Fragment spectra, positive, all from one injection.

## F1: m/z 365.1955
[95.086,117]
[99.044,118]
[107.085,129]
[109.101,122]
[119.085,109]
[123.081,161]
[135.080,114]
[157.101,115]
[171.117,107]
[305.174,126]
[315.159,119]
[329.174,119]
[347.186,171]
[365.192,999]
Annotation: No annotation. tR 8.9 min.

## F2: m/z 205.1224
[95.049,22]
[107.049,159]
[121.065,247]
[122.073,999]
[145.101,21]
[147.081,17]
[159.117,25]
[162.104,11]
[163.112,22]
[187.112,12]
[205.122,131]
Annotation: Composition C13H17O2+; not identified further. tR 9.0 min.
Fragment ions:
- 107.049: C7H7O+ (loss of C6H10O)
- 121.065: C8H9O+ (loss of C5H8O)
- 122.073: C8H10O+•
- 205.122: C13H17O2+ (precursor)

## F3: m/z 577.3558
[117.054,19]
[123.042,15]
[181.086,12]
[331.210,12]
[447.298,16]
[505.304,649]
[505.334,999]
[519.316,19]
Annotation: C27H54NaO11+; most likely C27H54O11 as [M+Na]+. No structure assigned. Likely class: Organooxygen compounds. This ion alone may not settle the call. tR 8.6 min.
Fragment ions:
- 505.334: C24H50NaO9+ (loss of C3H4O2)

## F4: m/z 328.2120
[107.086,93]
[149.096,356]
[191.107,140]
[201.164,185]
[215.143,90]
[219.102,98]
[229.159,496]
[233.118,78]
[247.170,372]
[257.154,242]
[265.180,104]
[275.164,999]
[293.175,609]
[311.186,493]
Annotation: Level 3: related to the [M+NH4]+ ion of Isolactarorufin, CC1(C)CC2C(C1)C(C)(O)C13CC1(COC3=O)C2O, with +C2H4O (+44.0262 Da). (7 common, 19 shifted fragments) That gives C17H26O5 ([M+NH4]+). The link is tentative. tR 9.1 min.
Fragment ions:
- 107.086: C8H11+
- 149.096: C10H13O+ (loss of C7H17NO4)
- 215.143: C15H19O+ (loss of C2H11NO4)
- 229.159: C16H21O+ (loss of CH9NO4)
- 247.170: C16H23O2+ (loss of CH7NO3)
- 257.154: C17H21O2+ (loss of H9NO3)
- 265.180: C16H25O3+ (loss of CH5NO2)
- 275.164: C17H23O3+ (loss of 2 H2O + NH3)
- 293.175: C17H25O4+ (loss of H2O + NH3)
- 311.186: C17H27O5+ (loss of NH3)

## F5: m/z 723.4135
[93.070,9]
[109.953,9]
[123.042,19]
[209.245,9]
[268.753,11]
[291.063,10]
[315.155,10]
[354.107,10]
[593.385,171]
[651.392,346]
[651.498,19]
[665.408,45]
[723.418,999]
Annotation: No confident match or formula. tR 8.7 min.

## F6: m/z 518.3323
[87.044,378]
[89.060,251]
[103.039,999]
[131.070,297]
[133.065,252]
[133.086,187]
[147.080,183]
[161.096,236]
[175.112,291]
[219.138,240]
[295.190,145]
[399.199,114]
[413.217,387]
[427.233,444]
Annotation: C26H48NO9+; most likely C26H44O9 as [M+NH4]+. No structure assigned. tR 9.0 min.
Fragment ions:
- 87.044: C4H7O2+
- 89.060: C4H9O2+
- 103.039: C4H7O3+
- 131.070: C6H11O3+
- 133.065: C9H9O+
- 133.086: C6H13O3+
- 147.080: C10H11O+
- 161.096: C11H13O+
- 175.112: C12H15O+
- 219.138: C14H19O2+
- 295.190: C17H27O4+

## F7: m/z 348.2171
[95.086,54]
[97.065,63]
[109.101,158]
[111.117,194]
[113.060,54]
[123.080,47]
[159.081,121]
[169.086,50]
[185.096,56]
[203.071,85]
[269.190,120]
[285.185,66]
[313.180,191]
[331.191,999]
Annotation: C20H30NO4+; most likely C20H26O4 as [M+NH4]+. No structure assigned. tR 9.0 min.
Fragment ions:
- 95.086: C7H11+
- 97.065: C6H9O+
- 109.101: C8H13+
- 111.117: C8H15+
- 113.060: C6H9O2+
- 123.080: C8H11O+
- 159.081: C11H11O+ (loss of C9H19NO3)
- 169.086: C9H13O3+ (loss of C11H17NO)
- 185.096: C13H13O+ (loss of C7H17NO3)
- 203.071: C12H11O3+ (loss of C8H19NO)
- 269.190: C19H25O+ (loss of CH5NO3)
- 285.185: C19H25O2+ (loss of CH5NO2)
- 313.180: C20H25O3+ (loss of H2O + NH3)
- 331.191: C20H27O4+ (loss of NH3)

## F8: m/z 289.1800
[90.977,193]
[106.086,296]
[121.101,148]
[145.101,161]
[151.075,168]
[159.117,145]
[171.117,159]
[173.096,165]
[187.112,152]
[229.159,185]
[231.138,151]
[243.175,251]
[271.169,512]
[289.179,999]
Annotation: Composition C18H25O3+; not identified further. tR 8.9 min.
Fragment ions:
- 121.101: C9H13+ (loss of C9H12O3)
- 145.101: C11H13+ (loss of C7H12O3)
- 151.075: C9H11O2+ (loss of C9H14O)
- 159.117: C12H15+ (loss of C6H10O3)
- 171.117: C13H15+ (loss of C5H10O3)
- 173.096: C12H13O+ (loss of C6H12O2)
- 187.112: C13H15O+ (loss of C5H10O2)
- 229.159: C16H21O+ (loss of C2H4O2)
- 231.138: C15H19O2+ (loss of C3H6O)
- 243.175: C17H23O+ (loss of CH2O2)
- 271.169: C18H23O2+ (loss of H2O)
- 289.179: C18H25O3+ (precursor)

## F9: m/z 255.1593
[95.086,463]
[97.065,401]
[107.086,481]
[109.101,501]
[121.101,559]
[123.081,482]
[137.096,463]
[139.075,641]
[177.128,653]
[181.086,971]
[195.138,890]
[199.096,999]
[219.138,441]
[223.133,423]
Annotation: Composition C14H23O4+; not identified further. tR 9.0 min.
Fragment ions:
- 95.086: C7H11+ (loss of C7H12O4)
- 97.065: C6H9O+ (loss of C8H14O3)
- 107.086: C8H11+ (loss of C6H12O4)
- 109.101: C8H13+ (loss of C6H10O4)
- 121.101: C9H13+ (loss of C5H10O4)
- 123.081: C8H11O+ (loss of C6H12O3)
- 137.096: C9H13O+ (loss of C5H10O3)
- 139.075: C8H11O2+ (loss of C6H12O2)
- 177.128: C12H17O+ (loss of C2H6O3)
- 181.086: C10H13O3+ (loss of C4H10O)
- 195.138: C12H19O2+ (loss of C2H4O2)
- 199.096: C10H15O4+ (loss of C4H8)
- 219.138: C14H19O2+ (loss of 2 H2O)
- 223.133: C13H19O3+ (loss of CH4O)

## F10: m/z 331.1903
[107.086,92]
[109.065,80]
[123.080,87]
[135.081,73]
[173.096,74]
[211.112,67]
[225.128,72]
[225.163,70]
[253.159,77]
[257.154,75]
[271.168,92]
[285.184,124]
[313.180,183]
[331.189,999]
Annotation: Composition C20H27O4+; not identified further. tR 8.9 min.
Fragment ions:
- 107.086: C8H11+
- 109.065: C7H9O+
- 123.080: C8H11O+
- 135.081: C9H11O+ (loss of C11H16O3)
- 173.096: C12H13O+ (loss of C8H14O3)
- 211.112: C15H15O+ (loss of C5H12O3)
- 225.128: C16H17O+ (loss of C4H10O3)
- 225.163: C17H21+ (loss of C3H6O4)
- 253.159: C18H21O+ (loss of C2H6O3)
- 257.154: C17H21O2+ (loss of C3H6O2)
- 271.168: C18H23O2+ (loss of C2H4O2)
- 285.184: C19H25O2+ (loss of CH2O2)
- 313.180: C20H25O3+ (loss of H2O)
- 331.189: C20H27O4+ (precursor)

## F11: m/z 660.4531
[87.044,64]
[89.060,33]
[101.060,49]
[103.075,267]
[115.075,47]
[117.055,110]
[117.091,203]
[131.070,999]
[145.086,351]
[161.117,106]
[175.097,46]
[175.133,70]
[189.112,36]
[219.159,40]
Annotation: C31H66NO13+; most likely C31H62O13 as [M+NH4]+. No structure assigned. tR 9.1 min.
Fragment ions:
- 87.044: C4H7O2+
- 101.060: C5H9O2+
- 103.075: C5H11O2+
- 115.075: C6H11O2+
- 117.055: C5H9O3+
- 117.091: C6H13O2+
- 131.070: C6H11O3+
- 145.086: C7H13O3+
- 161.117: C8H17O3+
- 175.097: C8H15O4+
- 175.133: C9H19O3+
- 219.159: C11H23O4+

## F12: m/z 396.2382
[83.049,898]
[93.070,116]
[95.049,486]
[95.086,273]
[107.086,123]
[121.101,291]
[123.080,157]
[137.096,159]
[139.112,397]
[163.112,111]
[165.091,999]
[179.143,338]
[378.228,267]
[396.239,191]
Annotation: Composition C21H34NO6+; not identified further. tR 8.8 min.
Fragment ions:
- 83.049: C5H7O+
- 93.070: C7H9+
- 95.049: C6H7O+
- 95.086: C7H11+
- 107.086: C8H11+
- 121.101: C9H13+
- 123.080: C8H11O+
- 137.096: C9H13O+
- 139.112: C9H15O+
- 163.112: C11H15O+
- 165.091: C10H13O2+
- 179.143: C12H19O+
- 378.228: C21H32NO5+ (loss of H2O)
- 396.239: C21H34NO6+ (precursor)

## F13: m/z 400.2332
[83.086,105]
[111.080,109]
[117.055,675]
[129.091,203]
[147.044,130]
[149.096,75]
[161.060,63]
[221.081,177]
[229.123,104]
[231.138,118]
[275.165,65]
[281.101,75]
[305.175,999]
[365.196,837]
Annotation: C20H34NO7+; most likely C20H30O7 as [M+NH4]+. No structure assigned. tR 8.9 min.
Fragment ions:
- 83.086: C6H11+
- 111.080: C7H11O+
- 117.055: C5H9O3+
- 129.091: C7H13O2+
- 147.044: C9H7O2+
- 149.096: C10H13O+
- 161.060: C10H9O2+
- 305.175: C18H25O4+ (loss of C2H9NO3)
- 365.196: C20H29O6+ (loss of H2O + NH3)

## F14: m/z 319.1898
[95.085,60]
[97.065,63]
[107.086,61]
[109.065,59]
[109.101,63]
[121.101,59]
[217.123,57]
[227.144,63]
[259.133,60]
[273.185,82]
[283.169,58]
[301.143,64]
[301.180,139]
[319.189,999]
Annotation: Composition C19H27O4+; not identified further. tR 8.9 min.
Fragment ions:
- 95.085: C7H11+
- 97.065: C6H9O+
- 107.086: C8H11+
- 109.065: C7H9O+
- 109.101: C8H13+
- 121.101: C9H13+ (loss of C10H14O4)
- 217.123: C14H17O2+ (loss of C5H10O2)
- 227.144: C16H19O+ (loss of C3H8O3)
- 259.133: C16H19O3+ (loss of C3H8O)
- 273.185: C18H25O2+ (loss of CH2O2)
- 283.169: C19H23O2+ (loss of 2 H2O)
- 301.180: C19H25O3+ (loss of H2O)
- 319.189: C19H27O4+ (precursor)

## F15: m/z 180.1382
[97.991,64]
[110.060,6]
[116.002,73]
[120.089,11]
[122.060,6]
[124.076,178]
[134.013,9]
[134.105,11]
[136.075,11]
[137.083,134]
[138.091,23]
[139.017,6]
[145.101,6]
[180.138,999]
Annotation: Composition C11H18NO+; not identified further. tR 8.7 min.
Fragment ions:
- 124.076: C7H10NO+ (loss of C4H8)
- 136.075: C8H10NO+ (loss of C3H8)
- 137.083: C8H11NO+•
- 138.091: C8H12NO+ (loss of C3H6)
- 180.138: C11H18NO+ (precursor)

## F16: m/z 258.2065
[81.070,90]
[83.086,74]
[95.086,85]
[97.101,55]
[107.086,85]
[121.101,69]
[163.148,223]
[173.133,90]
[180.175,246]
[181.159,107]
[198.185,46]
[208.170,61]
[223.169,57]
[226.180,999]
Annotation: Composition C14H28NO3+; not identified further. Likely class: Fatty Acyls. tR 9.1 min.
Fragment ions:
- 81.070: C6H9+ (loss of C8H19NO3)
- 83.086: C6H11+ (loss of C8H17NO3)
- 95.086: C7H11+ (loss of C7H17NO3)
- 97.101: C7H13+ (loss of C7H15NO3)
- 107.086: C8H11+ (loss of C6H17NO3)
- 121.101: C9H13+ (loss of C5H15NO3)
- 163.148: C12H19+ (loss of C2H9NO3)
- 173.133: C13H17+ (loss of CH11NO3)
- 180.175: C12H22N+ (loss of C2H6O3)
- 181.159: C12H21O+ (loss of C2H7NO2)
- 198.185: C12H24NO+ (loss of C2H4O2)
- 208.170: C13H22NO+ (loss of CH6O2)
- 223.169: C14H23O2+ (loss of H2O + NH3)
- 226.180: C13H24NO2+ (loss of CH4O)

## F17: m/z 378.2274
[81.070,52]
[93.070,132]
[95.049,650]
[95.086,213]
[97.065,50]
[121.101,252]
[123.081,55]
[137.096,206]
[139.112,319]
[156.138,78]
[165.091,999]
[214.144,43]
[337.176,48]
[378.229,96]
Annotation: Composition C21H32NO5+; not identified further. tR 8.8 min.
Fragment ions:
- 81.070: C6H9+
- 93.070: C7H9+
- 95.049: C6H7O+
- 95.086: C7H11+
- 97.065: C6H9O+
- 121.101: C9H13+
- 123.081: C8H11O+
- 137.096: C9H13O+
- 139.112: C9H15O+
- 156.138: C9H18NO+
- 165.091: C10H13O2+
- 214.144: C11H20NO3+ (loss of C10H12O2)
- 378.229: C21H32NO5+ (precursor)

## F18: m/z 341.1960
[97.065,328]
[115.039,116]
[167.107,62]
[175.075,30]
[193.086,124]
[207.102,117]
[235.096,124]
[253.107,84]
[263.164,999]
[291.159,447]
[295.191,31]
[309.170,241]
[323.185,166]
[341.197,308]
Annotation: Composition C18H29O6+; not identified further. tR 9.1 min.
Fragment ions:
- 97.065: C6H9O+
- 115.039: C5H7O3+
- 167.107: C10H15O2+ (loss of C8H14O4)
- 193.086: C11H13O3+ (loss of C7H16O3)
- 207.102: C12H15O3+ (loss of C6H14O3)
- 253.107: C13H17O5+ (loss of C5H12O)
- 263.164: C16H23O3+ (loss of C2H6O3)
- 291.159: C17H23O4+ (loss of CH6O2)
- 309.170: C17H25O5+ (loss of CH4O)
- 323.185: C18H27O5+ (loss of H2O)
- 341.197: C18H29O6+ (precursor)

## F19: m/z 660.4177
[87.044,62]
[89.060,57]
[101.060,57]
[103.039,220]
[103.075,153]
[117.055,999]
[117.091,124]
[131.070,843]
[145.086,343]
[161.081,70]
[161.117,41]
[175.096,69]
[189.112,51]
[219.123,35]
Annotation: C30H62NO14+; most likely C30H58O14 as [M+NH4]+. No structure assigned. tR 8.7 min.
Fragment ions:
- 87.044: C4H7O2+
- 89.060: C4H9O2+
- 101.060: C5H9O2+
- 103.039: C4H7O3+
- 103.075: C5H11O2+
- 117.055: C5H9O3+
- 117.091: C6H13O2+
- 131.070: C6H11O3+
- 145.086: C7H13O3+
- 161.081: C7H13O4+
- 161.117: C8H17O3+
- 175.096: C8H15O4+
- 189.112: C9H17O4+

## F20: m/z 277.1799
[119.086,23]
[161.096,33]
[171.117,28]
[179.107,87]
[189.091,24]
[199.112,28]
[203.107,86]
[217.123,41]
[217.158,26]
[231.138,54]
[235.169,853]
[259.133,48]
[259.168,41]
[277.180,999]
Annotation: Composition C17H25O3+; not identified further. tR 9.1 min.
Fragment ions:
- 179.107: C11H15O2+ (loss of C6H10O)
- 203.107: C13H15O2+ (loss of C4H10O)
- 217.123: C14H17O2+ (loss of C3H8O)
- 231.138: C15H19O2+ (loss of C2H6O)
- 235.169: C15H23O2+ (loss of C2H2O)
- 277.180: C17H25O3+ (precursor)

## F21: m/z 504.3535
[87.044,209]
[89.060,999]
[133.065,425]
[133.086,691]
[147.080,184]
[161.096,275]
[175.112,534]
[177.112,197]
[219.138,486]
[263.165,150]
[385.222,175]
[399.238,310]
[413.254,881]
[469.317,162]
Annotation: C26H50NO8+; most likely C26H46O8 as [M+NH4]+. No structure assigned. tR 8.9 min.
Fragment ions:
- 87.044: C4H7O2+
- 89.060: C4H9O2+
- 133.065: C9H9O+
- 133.086: C6H13O3+
- 147.080: C10H11O+
- 161.096: C11H13O+
- 175.112: C12H15O+
- 177.112: C8H17O4+
- 219.138: C14H19O2+
- 263.165: C16H23O3+
- 469.317: C26H45O7+ (loss of H2O + NH3)

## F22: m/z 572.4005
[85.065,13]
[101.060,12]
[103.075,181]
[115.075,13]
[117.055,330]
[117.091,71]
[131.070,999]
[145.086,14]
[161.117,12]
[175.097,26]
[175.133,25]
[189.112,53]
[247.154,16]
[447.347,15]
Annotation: C27H58NO11+; most likely C27H54O11 as [M+NH4]+. No structure assigned. Likely class: Organooxygen compounds. tR 8.6 min.
Fragment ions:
- 103.075: C5H11O2+
- 117.055: C5H9O3+
- 117.091: C6H13O2+
- 131.070: C6H11O3+
- 189.112: C9H17O4+
Ranked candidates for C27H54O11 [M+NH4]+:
- CC(O)COC(C)COC(C)COC(C)COC(C)COC(C)COC(C)COC(C)COC(C)C(=O)O (in silico), p=21%
- CC(O)COC(C)COC(C)COC(C)C(=O)OC(C)COC(C)COC(C)COC(C)COC(C)CO, p=6%
- CC(O)COC(C)COC(C)COC(C)COC(C)COC(C)COC(C)COC(C)COCCC(=O)O, p=4%
- none of these, p=69%

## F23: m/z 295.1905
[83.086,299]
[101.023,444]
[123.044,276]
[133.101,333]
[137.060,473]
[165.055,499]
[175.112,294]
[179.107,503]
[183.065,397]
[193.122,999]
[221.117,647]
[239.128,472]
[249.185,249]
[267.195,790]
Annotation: Composition C17H27O4+; not identified further. tR 8.8 min.
Fragment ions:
- 83.086: C6H11+
- 101.023: C4H5O3+ (loss of C13H22O)
- 123.044: C7H7O2+ (loss of C10H20O2)
- 133.101: C10H13+ (loss of C7H14O4)
- 137.060: C8H9O2+ (loss of C9H18O2)
- 165.055: C9H9O3+ (loss of C8H18O)
- 175.112: C12H15O+ (loss of C5H12O3)
- 179.107: C11H15O2+ (loss of C6H12O2)
- 183.065: C9H11O4+ (loss of C8H16)
- 193.122: C12H17O2+ (loss of C5H10O2)
- 221.117: C13H17O3+ (loss of C4H10O)
- 239.128: C13H19O4+ (loss of C4H8)
- 249.185: C16H25O2+ (loss of CH2O2)
- 267.195: C16H27O3+ (loss of CO)

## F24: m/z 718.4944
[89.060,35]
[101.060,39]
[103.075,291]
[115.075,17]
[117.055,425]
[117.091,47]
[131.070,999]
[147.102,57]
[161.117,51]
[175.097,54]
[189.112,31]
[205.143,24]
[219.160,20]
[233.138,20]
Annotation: C34H72NO14+; most likely C34H68O14 as [M+NH4]+. No structure assigned. tR 9.0 min.
Fragment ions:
- 103.075: C5H11O2+
- 117.055: C5H9O3+
- 117.091: C6H13O2+
- 131.070: C6H11O3+
- 147.102: C7H15O3+
- 161.117: C8H17O3+
- 175.097: C8H15O4+

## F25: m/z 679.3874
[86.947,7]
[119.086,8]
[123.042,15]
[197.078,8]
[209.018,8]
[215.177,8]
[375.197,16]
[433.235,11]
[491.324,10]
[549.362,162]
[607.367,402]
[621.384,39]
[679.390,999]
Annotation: Unassigned. tR 8.7 min.

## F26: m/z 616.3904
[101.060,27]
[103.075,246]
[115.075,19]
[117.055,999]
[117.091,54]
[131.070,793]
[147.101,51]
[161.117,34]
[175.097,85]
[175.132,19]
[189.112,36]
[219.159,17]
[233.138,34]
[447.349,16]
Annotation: C28H58NO13+; most likely C28H54O13 as [M+NH4]+. No structure assigned. tR 8.6 min.
Fragment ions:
- 103.075: C5H11O2+
- 117.055: C5H9O3+
- 117.091: C6H13O2+
- 131.070: C6H11O3+
- 147.101: C7H15O3+
- 175.097: C8H15O4+

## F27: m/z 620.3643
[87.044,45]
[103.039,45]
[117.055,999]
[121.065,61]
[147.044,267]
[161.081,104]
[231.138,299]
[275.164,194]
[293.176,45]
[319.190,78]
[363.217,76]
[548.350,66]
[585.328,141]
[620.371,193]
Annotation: C30H54NO12+; most likely C30H50O12 as [M+NH4]+. No structure assigned. tR 8.8 min.
Fragment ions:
- 87.044: C4H7O2+
- 103.039: C4H7O3+
- 117.055: C5H9O3+
- 121.065: C8H9O+
- 147.044: C9H7O2+
- 161.081: C7H13O4+
- 231.138: C15H19O2+
- 275.164: C17H23O3+
- 319.190: C19H27O4+
- 585.328: C30H49O11+ (loss of H2O + NH3)
- 620.371: C30H54NO12+ (precursor)

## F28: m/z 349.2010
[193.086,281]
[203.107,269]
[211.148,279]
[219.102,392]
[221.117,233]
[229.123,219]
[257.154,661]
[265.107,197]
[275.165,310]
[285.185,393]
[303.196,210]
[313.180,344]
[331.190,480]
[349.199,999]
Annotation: Unassigned. tR 8.9 min.

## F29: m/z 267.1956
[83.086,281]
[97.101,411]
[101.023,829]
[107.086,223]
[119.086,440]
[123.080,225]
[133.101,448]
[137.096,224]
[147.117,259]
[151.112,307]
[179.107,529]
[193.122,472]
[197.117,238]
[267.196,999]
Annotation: Composition C16H27O3+; not identified further. tR 8.8 min.
Fragment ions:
- 83.086: C6H11+ (loss of C10H16O3)
- 97.101: C7H13+ (loss of C9H14O3)
- 101.023: C4H5O3+ (loss of C12H22)
- 107.086: C8H11+ (loss of C8H16O3)
- 119.086: C9H11+ (loss of C7H16O3)
- 123.080: C8H11O+ (loss of C8H16O2)
- 133.101: C10H13+ (loss of C6H14O3)
- 137.096: C9H13O+ (loss of C7H14O2)
- 147.117: C11H15+ (loss of C5H12O3)
- 151.112: C10H15O+ (loss of C6H12O2)
- 179.107: C11H15O2+ (loss of C5H12O)
- 193.122: C12H17O2+ (loss of C4H10O)
- 197.117: C11H17O3+ (loss of C5H10)
- 267.196: C16H27O3+ (precursor)

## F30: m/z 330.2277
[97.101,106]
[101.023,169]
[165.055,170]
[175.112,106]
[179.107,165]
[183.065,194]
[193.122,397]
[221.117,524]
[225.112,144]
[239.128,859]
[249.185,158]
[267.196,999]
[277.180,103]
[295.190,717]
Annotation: C17H32NO5+; most likely C17H28O5 as [M+NH4]+. No structure assigned. tR 8.8 min.
Fragment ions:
- 97.101: C7H13+
- 101.023: C4H5O3+
- 165.055: C9H9O3+ (loss of C8H23NO2)
- 175.112: C12H15O+ (loss of C5H17NO4)
- 179.107: C11H15O2+ (loss of C6H17NO3)
- 249.185: C16H25O2+ (loss of CH7NO3)
- 267.196: C16H27O3+ (loss of CH5NO2)
- 277.180: C17H25O3+ (loss of 2 H2O + NH3)
- 295.190: C17H27O4+ (loss of H2O + NH3)

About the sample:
Source given for the study: environmental samples
Mass spectrometer: Q Exactive
Preparation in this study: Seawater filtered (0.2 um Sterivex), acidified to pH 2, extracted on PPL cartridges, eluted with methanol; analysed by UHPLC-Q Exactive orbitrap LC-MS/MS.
Setting: dark incubation experiment
Extract: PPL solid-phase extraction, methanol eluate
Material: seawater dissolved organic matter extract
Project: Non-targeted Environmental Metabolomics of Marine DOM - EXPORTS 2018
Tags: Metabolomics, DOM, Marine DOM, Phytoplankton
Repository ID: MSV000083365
